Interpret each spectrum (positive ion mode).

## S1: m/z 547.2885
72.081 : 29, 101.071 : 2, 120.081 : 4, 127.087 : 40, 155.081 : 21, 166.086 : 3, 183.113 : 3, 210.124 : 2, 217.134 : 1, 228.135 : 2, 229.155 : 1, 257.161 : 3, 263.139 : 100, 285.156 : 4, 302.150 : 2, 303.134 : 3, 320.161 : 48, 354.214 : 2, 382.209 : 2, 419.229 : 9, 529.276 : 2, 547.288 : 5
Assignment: C26H39N6O7+; most likely C26H38N6O7 as [M+H]+. No structure assigned. Likely class: Polypeptides. Confidence 0.99. It comes off at 4.3 min.
Fragment ions: m/z 72.081 C4H10N+; m/z 127.087 C6H11N2O+; m/z 155.081 C7H11N2O2+; m/z 263.139 C14H19N2O3+; m/z 285.156 C12H21N4O4+; m/z 320.161 C16H22N3O4+; m/z 419.229 C21H31N4O5+; m/z 547.288 C26H39N6O7+ precursor

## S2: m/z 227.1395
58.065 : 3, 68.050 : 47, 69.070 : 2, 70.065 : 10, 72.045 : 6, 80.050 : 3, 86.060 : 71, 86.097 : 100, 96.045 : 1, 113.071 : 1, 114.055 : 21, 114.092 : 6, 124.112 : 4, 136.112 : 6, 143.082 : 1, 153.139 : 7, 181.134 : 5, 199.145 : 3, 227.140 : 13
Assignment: cyclo(L-Leu-L-4-Hyp), C11H18N2O3, [M+H]+, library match (level 2). SMILES CC(C)CC1NC(=O)C2CC(O)CN2C1=O Stereochemistry is not determined. It comes off at 4.3 min.
Fragment ions: m/z 58.065 C3H8N+; m/z 68.050 C4H6N+; m/z 69.070 C5H9+; m/z 70.065 C4H8N+; m/z 72.045 C3H6NO+; m/z 80.050 C5H6N+; m/z 86.060 C4H8NO+; m/z 86.097 C5H12N+; m/z 96.045 C5H6NO+; m/z 114.055 C5H8NO2+; m/z 114.092 C6H12NO+; m/z 124.112 C8H14N+; m/z 136.112 C9H14N+ loss of C2H5NO3; m/z 143.082 C6H11N2O2+ loss of C5H8O; m/z 153.139 C9H17N2+ loss of C2H2O3; m/z 181.134 C10H17N2O+ loss of CH2O2; m/z 199.145 C10H19N2O2+ loss of CO; m/z 227.140 C11H19N2O3+ precursor

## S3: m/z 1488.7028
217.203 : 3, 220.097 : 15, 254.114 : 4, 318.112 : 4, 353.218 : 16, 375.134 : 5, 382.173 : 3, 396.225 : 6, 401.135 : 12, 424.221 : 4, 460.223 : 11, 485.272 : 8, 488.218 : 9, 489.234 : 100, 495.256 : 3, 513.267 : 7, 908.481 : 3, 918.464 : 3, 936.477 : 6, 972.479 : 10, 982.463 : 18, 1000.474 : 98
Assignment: No annotation. It comes off at 4.1 min.

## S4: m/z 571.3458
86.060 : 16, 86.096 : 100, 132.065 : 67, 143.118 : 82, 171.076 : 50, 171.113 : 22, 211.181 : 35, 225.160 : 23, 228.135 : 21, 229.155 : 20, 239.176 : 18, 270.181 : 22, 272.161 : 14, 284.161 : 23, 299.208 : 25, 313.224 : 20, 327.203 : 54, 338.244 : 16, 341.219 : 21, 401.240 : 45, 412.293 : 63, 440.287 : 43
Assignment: C26H47N6O8+; most likely C26H46N6O8 as [M+H]+. No structure assigned. Likely class: Carboxylic acids and derivatives. Confidence 1.00. It comes off at 4.2 min.
Fragment ions: m/z 86.060 C4H8NO+; m/z 86.096 C5H12N+; m/z 132.065 C5H10NO3+; m/z 143.118 C7H15N2O+; m/z 171.076 C7H11N2O3+; m/z 171.113 C8H15N2O2+; m/z 211.181 C12H23N2O+; m/z 225.160 C12H21N2O2+; m/z 228.135 C10H18N3O3+; m/z 229.155 C11H21N2O3+; m/z 239.176 C13H23N2O2+; m/z 270.181 C13H24N3O3+; m/z 272.161 C12H22N3O4+; m/z 284.161 C13H22N3O4+; m/z 299.208 C14H27N4O3+; m/z 313.224 C15H29N4O3+; m/z 327.203 C15H27N4O4+; m/z 338.244 C18H32N3O3+; m/z 341.219 C16H29N4O4+; m/z 401.240 C18H33N4O6+; m/z 440.287 C21H38N5O5+

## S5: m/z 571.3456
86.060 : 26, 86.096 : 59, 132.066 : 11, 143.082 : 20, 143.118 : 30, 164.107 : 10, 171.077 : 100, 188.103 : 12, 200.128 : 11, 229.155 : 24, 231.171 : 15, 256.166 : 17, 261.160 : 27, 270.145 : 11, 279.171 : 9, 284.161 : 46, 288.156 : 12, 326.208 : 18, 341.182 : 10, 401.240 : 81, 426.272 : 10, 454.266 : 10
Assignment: C26H47N6O8+; most likely C26H46N6O8 as [M+H]+. No structure assigned. Confidence 0.98. It comes off at 4.3 min.
Fragment ions: m/z 86.060 C4H8NO+; m/z 86.096 C5H12N+; m/z 132.066 C5H10NO3+; m/z 143.082 C6H11N2O2+; m/z 143.118 C7H15N2O+; m/z 164.107 C10H14NO+; m/z 171.077 C7H11N2O3+; m/z 188.103 C7H14N3O3+; m/z 200.128 C10H18NO3+; m/z 229.155 C11H21N2O3+; m/z 231.171 C11H23N2O3+; m/z 256.166 C12H22N3O3+; m/z 261.160 C15H21N2O2+; m/z 270.145 C12H20N3O4+; m/z 279.171 C15H23N2O3+; m/z 284.161 C13H22N3O4+; m/z 288.156 C12H22N3O5+; m/z 326.208 C16H28N3O4+; m/z 341.182 C15H25N4O5+; m/z 401.240 C18H33N4O6+; m/z 426.272 C20H36N5O5+; m/z 454.266 C21H36N5O6+

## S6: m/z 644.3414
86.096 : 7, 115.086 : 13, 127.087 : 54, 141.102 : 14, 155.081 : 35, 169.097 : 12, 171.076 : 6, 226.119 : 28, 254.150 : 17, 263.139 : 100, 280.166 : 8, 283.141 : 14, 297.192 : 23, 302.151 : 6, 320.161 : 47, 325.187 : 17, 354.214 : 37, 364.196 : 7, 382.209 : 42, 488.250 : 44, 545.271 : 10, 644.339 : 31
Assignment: C31H46N7O8+; most likely C31H45N7O8 as [M+H]+. No structure assigned. Likely class: Polypeptides. Confidence 0.96. It comes off at 4.2 min.
Fragment ions: m/z 86.096 C5H12N+; m/z 115.086 C5H11N2O+; m/z 127.087 C6H11N2O+; m/z 141.102 C7H13N2O+; m/z 155.081 C7H11N2O2+; m/z 169.097 C8H13N2O2+; m/z 171.076 C7H11N2O3+; m/z 226.119 C10H16N3O3+; m/z 254.150 C12H20N3O3+; m/z 263.139 C14H19N2O3+; m/z 280.166 C14H22N3O3+; m/z 283.141 C12H19N4O4+; m/z 297.192 C14H25N4O3+; m/z 302.151 C16H20N3O3+; m/z 325.187 C15H25N4O4+; m/z 364.196 C16H30NO8+; m/z 382.209 C17H28N5O5+; m/z 488.250 C24H34N5O6+; m/z 545.271 C26H37N6O7+ loss of C5H9NO; m/z 644.339 C31H46N7O8+ precursor
Ranked candidates for C31H45N7O8 [M+H]+: 19% CC(NC(=O)C1CCCN1C(=O)CNC(=O)C(N)C(C)C)C(=O)NCC(=O)N1CCCC1C(=O)NC(Cc1ccccc1)C(=O)O (in silico); 81% something else

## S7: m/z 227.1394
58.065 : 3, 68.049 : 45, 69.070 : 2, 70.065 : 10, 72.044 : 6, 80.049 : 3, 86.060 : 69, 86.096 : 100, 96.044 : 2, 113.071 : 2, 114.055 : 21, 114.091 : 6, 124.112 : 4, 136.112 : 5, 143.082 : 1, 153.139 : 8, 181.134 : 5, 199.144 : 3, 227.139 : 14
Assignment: Level 2: cyclo(L-Leu-L-4-Hyp) | C11H18N2O3 | [M+H]+ | CC(C)CC1NC(=O)C2CC(O)CN2C1=O A positional isomer or stereoisomer could give the same spectrum. It comes off at 4.1 min.
Fragment ions: m/z 58.065 C3H8N+; m/z 68.049 C4H6N+; m/z 69.070 C5H9+; m/z 70.065 C4H8N+; m/z 72.044 C3H6NO+; m/z 80.049 C5H6N+; m/z 86.060 C4H8NO+; m/z 86.096 C5H12N+; m/z 96.044 C5H6NO+; m/z 114.055 C5H8NO2+; m/z 114.091 C6H12NO+; m/z 124.112 C8H14N+; m/z 136.112 C9H14N+ loss of C2H5NO3; m/z 143.082 C6H11N2O2+ loss of C5H8O; m/z 153.139 C9H17N2+ loss of C2H2O3; m/z 181.134 C10H17N2O+ loss of CH2O2; m/z 199.144 C10H19N2O2+ loss of CO; m/z 227.139 C11H19N2O3+ precursor

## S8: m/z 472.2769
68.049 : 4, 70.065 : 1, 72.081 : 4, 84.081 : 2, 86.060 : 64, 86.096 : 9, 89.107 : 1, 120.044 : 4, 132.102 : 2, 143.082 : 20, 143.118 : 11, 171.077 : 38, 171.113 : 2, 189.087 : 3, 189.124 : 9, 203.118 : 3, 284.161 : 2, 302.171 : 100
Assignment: C21H38N5O7+; most likely C21H37N5O7 as [M+H]+. No structure assigned. Likely class: Carboxylic acids and derivatives. Confidence 0.97. It comes off at 4.1 min.
Fragment ions: m/z 68.049 C4H6N+; m/z 72.081 C4H10N+; m/z 86.060 C4H8NO+; m/z 86.096 C5H12N+; m/z 120.044 C7H6NO+; m/z 143.082 C6H11N2O2+; m/z 143.118 C7H15N2O+; m/z 171.077 C7H11N2O3+; m/z 189.124 C8H17N2O3+; m/z 302.171 C13H24N3O5+

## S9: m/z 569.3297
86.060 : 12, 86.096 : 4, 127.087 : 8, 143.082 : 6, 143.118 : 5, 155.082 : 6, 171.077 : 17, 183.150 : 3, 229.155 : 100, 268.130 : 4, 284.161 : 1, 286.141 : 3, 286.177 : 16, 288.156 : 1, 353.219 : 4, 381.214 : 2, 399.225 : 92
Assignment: C26H45N6O8+; most likely C26H44N6O8 as [M+H]+. No structure assigned. Confidence 0.96. It comes off at 4.1 min.
Fragment ions: m/z 86.060 C4H8NO+; m/z 127.087 C6H11N2O+; m/z 143.082 C6H11N2O2+; m/z 143.118 C7H15N2O+; m/z 155.082 C7H11N2O2+; m/z 171.077 C7H11N2O3+; m/z 229.155 C11H21N2O3+; m/z 268.130 C12H18N3O4+; m/z 286.177 C13H24N3O4+; m/z 399.225 C18H31N4O6+

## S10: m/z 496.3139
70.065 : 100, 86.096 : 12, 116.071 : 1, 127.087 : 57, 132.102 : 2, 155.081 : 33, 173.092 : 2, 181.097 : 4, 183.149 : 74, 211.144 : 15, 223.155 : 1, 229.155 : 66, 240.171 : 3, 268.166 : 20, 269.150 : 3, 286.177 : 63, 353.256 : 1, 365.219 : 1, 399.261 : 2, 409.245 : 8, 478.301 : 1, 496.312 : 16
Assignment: C24H42N5O6+; most likely C24H41N5O6 as [M+H]+. No structure assigned. Likely class: Polypeptides. Confidence 0.99. It comes off at 4.3 min.
Fragment ions: m/z 70.065 C4H8N+; m/z 86.096 C5H12N+; m/z 127.087 C6H11N2O+; m/z 155.081 C7H11N2O2+; m/z 181.097 C9H13N2O2+; m/z 183.149 C10H19N2O+; m/z 211.144 C11H19N2O2+; m/z 229.155 C11H21N2O3+; m/z 268.166 C13H22N3O3+; m/z 286.177 C13H24N3O4+; m/z 409.245 C20H33N4O5+ loss of C4H9NO; m/z 496.312 C24H42N5O6+ precursor

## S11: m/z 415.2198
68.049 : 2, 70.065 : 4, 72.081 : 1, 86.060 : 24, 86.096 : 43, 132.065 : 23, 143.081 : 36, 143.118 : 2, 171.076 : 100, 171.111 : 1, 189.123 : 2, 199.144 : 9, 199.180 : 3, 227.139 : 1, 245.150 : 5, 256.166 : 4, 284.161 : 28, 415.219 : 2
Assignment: C18H31N4O7+; most likely C18H30N4O7 as [M+H]+. No structure assigned. Likely class: Carboxylic acids and derivatives. Confidence 0.98. It comes off at 4.1 min.
Fragment ions: m/z 70.065 C4H8N+; m/z 86.060 C4H8NO+; m/z 86.096 C5H12N+; m/z 132.065 C5H10NO3+; m/z 143.081 C6H11N2O2+; m/z 171.076 C7H11N2O3+; m/z 199.144 C10H19N2O2+; m/z 245.150 C11H21N2O4+; m/z 284.161 C13H22N3O4+; m/z 415.219 C18H31N4O7+ precursor
Ranked candidates for C18H30N4O7 [M+H]+: 7% CC(C)CC(NC(=O)CNC(=O)C1CC(O)CN1)C(=O)N1CC(O)CC1C(=O)O (in silico); 3% CC(=O)NC(C)C(=O)NCC(=O)NC(CC(C)C)C(=O)N1CC(O)CC1C(=O)O (in silico); 90% something else

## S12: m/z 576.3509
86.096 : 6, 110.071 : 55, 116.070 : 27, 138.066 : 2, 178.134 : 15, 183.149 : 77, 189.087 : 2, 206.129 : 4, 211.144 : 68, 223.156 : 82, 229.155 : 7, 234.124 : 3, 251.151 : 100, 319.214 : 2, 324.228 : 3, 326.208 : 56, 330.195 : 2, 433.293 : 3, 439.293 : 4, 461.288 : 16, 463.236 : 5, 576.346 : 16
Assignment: C28H46N7O6+; most likely C28H45N7O6 as [M+H]+. No structure assigned. Likely class: Polypeptides. Confidence 0.99. It comes off at 4.3 min.
Fragment ions: m/z 86.096 C5H12N+; m/z 110.071 C5H8N3+; m/z 116.070 C5H10NO2+; m/z 178.134 C10H16N3+; m/z 183.149 C10H19N2O+; m/z 211.144 C11H19N2O2+; m/z 223.156 C11H19N4O+; m/z 229.155 C11H21N2O3+; m/z 251.151 C12H19N4O2+; m/z 461.288 C23H37N6O4+; m/z 576.346 C28H46N7O6+ precursor
Ranked candidates for C28H45N7O6 [M+H]+: 30% CC(C)CC(NC(=O)C1CCCN1C(=O)C(CC(C)C)NC(=O)C(N)Cc1cnc[nH]1)C(=O)N1CCCC1C(=O)O; 4% CC(C)CC(N)C(=O)NC(Cc1cnc[nH]1)C(=O)N1CCCC1C(=O)NC(CC(C)C)C(=O)N1CCCC1C(=O)O (in silico); 66% something else

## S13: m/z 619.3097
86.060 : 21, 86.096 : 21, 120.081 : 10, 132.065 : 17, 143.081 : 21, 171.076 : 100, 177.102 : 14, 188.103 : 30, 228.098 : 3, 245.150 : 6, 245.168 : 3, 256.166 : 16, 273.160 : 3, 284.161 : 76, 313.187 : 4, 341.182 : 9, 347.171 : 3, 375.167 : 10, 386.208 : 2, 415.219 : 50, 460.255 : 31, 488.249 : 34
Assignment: C29H43N6O9+; most likely C29H42N6O9 as [M+H]+. No structure assigned. Likely class: Carboxylic acids and derivatives. Confidence 1.00. It comes off at 4.2 min.
Fragment ions: m/z 86.060 C4H8NO+; m/z 86.096 C5H12N+; m/z 120.081 C8H10N+; m/z 132.065 C5H10NO3+; m/z 143.081 C6H11N2O2+; m/z 171.076 C7H11N2O3+; m/z 177.102 C10H13N2O+; m/z 188.103 C7H14N3O3+; m/z 245.150 C11H21N2O4+; m/z 256.166 C12H22N3O3+; m/z 284.161 C13H22N3O4+; m/z 313.187 C14H25N4O4+; m/z 415.219 C18H31N4O7+; m/z 488.249 C24H34N5O6+
Ranked candidates for C29H42N6O9 [M+H]+: 12% CC(C)CC(NC(=O)CNC(=O)C1CC(O)CN1C(=O)C(Cc1ccccc1)NC(=O)CN)C(=O)N1CC(O)CC1C(=O)O (in silico); 3% CCC(C)C(NC(=O)CNC(=O)C1CC(O)CN1C(=O)C(Cc1ccccc1)NC(=O)CN)C(=O)N1CC(O)CC1C(=O)O (in silico); 85% something else

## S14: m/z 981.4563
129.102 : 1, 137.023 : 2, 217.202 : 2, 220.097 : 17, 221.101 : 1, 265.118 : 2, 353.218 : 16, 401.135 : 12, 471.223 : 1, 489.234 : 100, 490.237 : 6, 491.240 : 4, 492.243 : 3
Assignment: No annotation. It comes off at 4.1 min.

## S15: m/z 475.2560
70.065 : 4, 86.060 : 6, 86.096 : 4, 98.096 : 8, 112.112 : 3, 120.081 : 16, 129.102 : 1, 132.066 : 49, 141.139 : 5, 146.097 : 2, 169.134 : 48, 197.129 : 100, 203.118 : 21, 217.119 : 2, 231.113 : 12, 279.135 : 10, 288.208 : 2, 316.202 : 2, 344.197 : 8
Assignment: C24H35N4O6+; most likely C24H34N4O6 as [M+H]+. No structure assigned. Likely class: Carboxylic acids and derivatives. Confidence 0.98. It comes off at 4.3 min.
Fragment ions: m/z 86.060 C4H8NO+; m/z 98.096 C6H12N+; m/z 120.081 C8H10N+; m/z 132.066 C5H10NO3+; m/z 141.139 C8H17N2+; m/z 169.134 C9H17N2O+; m/z 197.129 C10H17N2O2+; m/z 203.118 C12H15N2O+; m/z 231.113 C13H15N2O2+; m/z 279.135 C14H19N2O4+; m/z 344.197 C19H26N3O3+

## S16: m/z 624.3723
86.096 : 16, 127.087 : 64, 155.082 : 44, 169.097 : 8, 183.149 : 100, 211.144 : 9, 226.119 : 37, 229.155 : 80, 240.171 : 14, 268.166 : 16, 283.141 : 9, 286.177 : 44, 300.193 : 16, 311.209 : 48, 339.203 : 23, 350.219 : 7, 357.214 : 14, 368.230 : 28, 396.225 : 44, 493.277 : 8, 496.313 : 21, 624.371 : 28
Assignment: C29H50N7O8+; most likely C29H49N7O8 as [M+H]+. No structure assigned. Likely class: Polypeptides. Confidence 0.99. It comes off at 4.3 min.
Fragment ions: m/z 86.096 C5H12N+; m/z 127.087 C6H11N2O+; m/z 155.082 C7H11N2O2+; m/z 169.097 C8H13N2O2+; m/z 183.149 C10H19N2O+; m/z 211.144 C11H19N2O2+; m/z 226.119 C10H16N3O3+; m/z 229.155 C11H21N2O3+; m/z 240.171 C12H22N3O2+; m/z 268.166 C13H22N3O3+; m/z 283.141 C12H19N4O4+; m/z 311.209 C15H27N4O3+; m/z 339.203 C16H27N4O4+; m/z 350.219 C17H28N5O3+; m/z 357.214 C16H29N4O5+; m/z 368.230 C17H30N5O4+; m/z 396.225 C18H30N5O5+; m/z 493.277 C23H37N6O6+; m/z 496.313 C24H42N5O6+; m/z 624.371 C29H50N7O8+ precursor

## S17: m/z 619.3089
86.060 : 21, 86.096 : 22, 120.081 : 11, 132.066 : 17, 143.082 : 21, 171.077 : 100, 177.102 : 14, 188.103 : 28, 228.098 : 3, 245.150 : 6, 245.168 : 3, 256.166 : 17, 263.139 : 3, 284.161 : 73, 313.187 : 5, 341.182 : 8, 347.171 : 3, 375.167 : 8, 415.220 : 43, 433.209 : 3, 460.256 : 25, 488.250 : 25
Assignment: C29H43N6O9+; most likely C29H42N6O9 as [M+H]+. No structure assigned. Likely class: Carboxylic acids and derivatives. Confidence 1.00. It comes off at 4.0 min.
Fragment ions: m/z 86.060 C4H8NO+; m/z 86.096 C5H12N+; m/z 120.081 C8H10N+; m/z 132.066 C5H10NO3+; m/z 143.082 C6H11N2O2+; m/z 171.077 C7H11N2O3+; m/z 177.102 C10H13N2O+; m/z 188.103 C7H14N3O3+; m/z 245.150 C11H21N2O4+; m/z 256.166 C12H22N3O3+; m/z 284.161 C13H22N3O4+; m/z 313.187 C14H25N4O4+; m/z 375.167 C18H23N4O5+; m/z 415.220 C18H31N4O7+; m/z 488.250 C24H34N5O6+
Ranked candidates for C29H42N6O9 [M+H]+: 12% CC(C)CC(NC(=O)CNC(=O)C1CC(O)CN1C(=O)C(Cc1ccccc1)NC(=O)CN)C(=O)N1CC(O)CC1C(=O)O (in silico); 3% CCC(C)C(NC(=O)CNC(=O)C1CC(O)CN1C(=O)C(Cc1ccccc1)NC(=O)CN)C(=O)N1CC(O)CC1C(=O)O (in silico); 85% something else

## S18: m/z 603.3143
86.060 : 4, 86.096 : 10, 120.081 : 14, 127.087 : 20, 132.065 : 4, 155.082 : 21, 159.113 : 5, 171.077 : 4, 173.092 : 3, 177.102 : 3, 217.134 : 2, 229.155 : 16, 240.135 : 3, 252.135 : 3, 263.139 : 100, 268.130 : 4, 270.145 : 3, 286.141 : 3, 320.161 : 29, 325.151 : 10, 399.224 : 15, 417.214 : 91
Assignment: C29H43N6O8+; most likely C29H42N6O8 as [M+H]+. No structure assigned. Confidence 0.97. It comes off at 4.3 min.
Fragment ions: m/z 86.096 C5H12N+; m/z 120.081 C8H10N+; m/z 127.087 C6H11N2O+; m/z 132.065 C5H10NO3+; m/z 155.082 C7H11N2O2+; m/z 159.113 C7H15N2O2+; m/z 171.077 C7H11N2O3+; m/z 229.155 C11H21N2O3+; m/z 263.139 C14H19N2O3+; m/z 268.130 C12H18N3O4+; m/z 320.161 C16H22N3O4+; m/z 325.151 C14H21N4O5+; m/z 399.224 C18H31N4O6+; m/z 417.214 C21H29N4O5+

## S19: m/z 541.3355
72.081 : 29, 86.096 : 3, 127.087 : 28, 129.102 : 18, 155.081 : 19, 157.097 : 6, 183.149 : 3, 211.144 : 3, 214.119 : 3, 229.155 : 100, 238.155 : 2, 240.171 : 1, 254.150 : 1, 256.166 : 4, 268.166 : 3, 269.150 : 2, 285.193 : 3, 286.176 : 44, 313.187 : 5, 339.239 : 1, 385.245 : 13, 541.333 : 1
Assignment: C25H45N6O7+; most likely C25H44N6O7 as [M+H]+. No structure assigned. Likely class: Polypeptides. Confidence 0.99. It comes off at 4.3 min.
Fragment ions: m/z 72.081 C4H10N+; m/z 127.087 C6H11N2O+; m/z 129.102 C6H13N2O+; m/z 155.081 C7H11N2O2+; m/z 157.097 C7H13N2O2+; m/z 229.155 C11H21N2O3+; m/z 286.176 C13H24N3O4+; m/z 313.187 C14H25N4O4+; m/z 385.245 C18H33N4O5+; m/z 541.333 C25H45N6O7+ precursor

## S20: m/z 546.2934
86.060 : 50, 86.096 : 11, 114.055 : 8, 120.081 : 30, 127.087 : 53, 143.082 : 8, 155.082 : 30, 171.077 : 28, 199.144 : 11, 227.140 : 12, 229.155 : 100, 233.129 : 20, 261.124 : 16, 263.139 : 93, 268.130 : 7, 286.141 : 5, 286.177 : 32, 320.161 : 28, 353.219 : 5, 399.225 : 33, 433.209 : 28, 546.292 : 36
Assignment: C27H40N5O7+; most likely C27H39N5O7 as [M+H]+. No structure assigned. Likely class: Carboxylic acids and derivatives. Confidence 0.99. It comes off at 4.3 min.
Fragment ions: m/z 86.060 C4H8NO+; m/z 86.096 C5H12N+; m/z 114.055 C5H8NO2+; m/z 120.081 C8H10N+; m/z 127.087 C6H11N2O+; m/z 143.082 C6H11N2O2+; m/z 155.082 C7H11N2O2+; m/z 171.077 C7H11N2O3+; m/z 199.144 C10H19N2O2+; m/z 227.140 C11H19N2O3+; m/z 229.155 C11H21N2O3+; m/z 233.129 C13H17N2O2+; m/z 261.124 C14H17N2O3+; m/z 263.139 C14H19N2O3+; m/z 268.130 C12H18N3O4+; m/z 286.141 C12H20N3O5+; m/z 286.177 C13H24N3O4+; m/z 320.161 C16H22N3O4+; m/z 353.219 C17H29N4O4+; m/z 399.225 C18H31N4O6+; m/z 433.209 C21H29N4O6+; m/z 546.292 C27H40N5O7+ precursor

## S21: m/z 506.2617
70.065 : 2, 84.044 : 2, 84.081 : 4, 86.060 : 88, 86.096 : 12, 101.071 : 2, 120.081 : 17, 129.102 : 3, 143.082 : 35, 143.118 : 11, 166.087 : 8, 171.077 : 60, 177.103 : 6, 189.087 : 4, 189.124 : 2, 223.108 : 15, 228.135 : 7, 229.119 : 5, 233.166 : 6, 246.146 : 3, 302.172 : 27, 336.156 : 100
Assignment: C24H36N5O7+; most likely C24H35N5O7 as [M+H]+. No structure assigned. Confidence 0.99. It comes off at 4.2 min.
Fragment ions: m/z 84.081 C5H10N+; m/z 86.060 C4H8NO+; m/z 86.096 C5H12N+; m/z 120.081 C8H10N+; m/z 143.082 C6H11N2O2+; m/z 143.118 C7H15N2O+; m/z 166.087 C9H12NO2+; m/z 171.077 C7H11N2O3+; m/z 177.103 C10H13N2O+; m/z 189.087 C7H13N2O4+; m/z 223.108 C11H15N2O3+; m/z 228.135 C10H18N3O3+; m/z 229.119 C10H17N2O4+; m/z 233.166 C14H21N2O+; m/z 302.172 C13H24N3O5+; m/z 336.156 C16H22N3O5+
Ranked candidates for C24H35N5O7 [M+H]+: 7% CC(C)CC(NC(=O)CN)C(=O)N1CC(O)CC1C(=O)NCC(=O)NC(Cc1ccccc1)C(=O)O (in silico); 3% CCC(C)C(NC(=O)CN)C(=O)N1CC(O)CC1C(=O)NCC(=O)NC(Cc1ccccc1)C(=O)O (in silico); 90% something else

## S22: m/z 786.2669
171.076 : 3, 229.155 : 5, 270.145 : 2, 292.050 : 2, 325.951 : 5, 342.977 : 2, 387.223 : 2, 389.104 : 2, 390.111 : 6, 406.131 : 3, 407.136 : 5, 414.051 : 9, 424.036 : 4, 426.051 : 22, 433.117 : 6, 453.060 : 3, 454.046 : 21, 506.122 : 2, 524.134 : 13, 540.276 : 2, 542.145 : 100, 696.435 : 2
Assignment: No annotation. It comes off at 4.2 min.

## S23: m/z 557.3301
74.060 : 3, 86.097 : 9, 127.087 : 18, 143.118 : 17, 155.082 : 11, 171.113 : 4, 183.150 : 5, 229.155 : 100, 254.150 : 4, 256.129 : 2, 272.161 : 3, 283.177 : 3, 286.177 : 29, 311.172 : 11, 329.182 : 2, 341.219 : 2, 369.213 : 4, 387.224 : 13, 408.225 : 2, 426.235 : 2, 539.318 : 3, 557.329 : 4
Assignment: C25H45N6O8+; most likely C25H44N6O8 as [M+H]+. No structure assigned. Confidence 0.99. It comes off at 4.0 min.
Fragment ions: m/z 86.097 C5H12N+; m/z 127.087 C6H11N2O+; m/z 143.118 C7H15N2O+; m/z 155.082 C7H11N2O2+; m/z 171.113 C8H15N2O2+; m/z 183.150 C10H19N2O+; m/z 229.155 C11H21N2O3+; m/z 286.177 C13H24N3O4+; m/z 311.172 C14H23N4O4+; m/z 387.224 C17H31N4O6+; m/z 557.329 C25H45N6O8+ precursor

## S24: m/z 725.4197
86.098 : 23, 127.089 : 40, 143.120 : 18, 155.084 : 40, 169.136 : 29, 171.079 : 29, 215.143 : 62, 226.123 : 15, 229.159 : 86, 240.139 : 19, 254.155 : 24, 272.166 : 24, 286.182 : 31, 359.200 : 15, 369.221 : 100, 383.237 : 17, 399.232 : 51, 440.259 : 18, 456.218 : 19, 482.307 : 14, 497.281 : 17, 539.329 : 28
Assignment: No annotation. It comes off at 4.3 min.

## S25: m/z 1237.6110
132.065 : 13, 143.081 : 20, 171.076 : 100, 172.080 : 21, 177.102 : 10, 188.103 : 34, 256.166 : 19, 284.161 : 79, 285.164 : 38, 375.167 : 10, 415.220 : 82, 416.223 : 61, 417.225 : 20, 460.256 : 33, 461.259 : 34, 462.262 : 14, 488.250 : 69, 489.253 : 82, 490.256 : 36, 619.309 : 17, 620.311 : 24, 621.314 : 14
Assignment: C58H85N12O18+; most likely C29H42N6O9 as [2M+H]+. No structure assigned. Another ion of the same compound would help confirm this. Confidence 0.91. It comes off at 4.2 min.
Fragment ions: m/z 132.065 C5H10NO3+; m/z 143.081 C6H11N2O2+; m/z 171.076 C7H11N2O3+; m/z 177.102 C10H13N2O+; m/z 188.103 C7H14N3O3+; m/z 256.166 C12H22N3O3+

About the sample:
Organism: Burkholderia
Instrument: Orbitrap ID-X
Preparation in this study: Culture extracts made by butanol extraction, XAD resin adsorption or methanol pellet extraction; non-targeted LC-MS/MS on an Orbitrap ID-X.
Medium: 2S4G
Extract: butanol
Method: Orbitrap ID-X LC-MS/MS
Project: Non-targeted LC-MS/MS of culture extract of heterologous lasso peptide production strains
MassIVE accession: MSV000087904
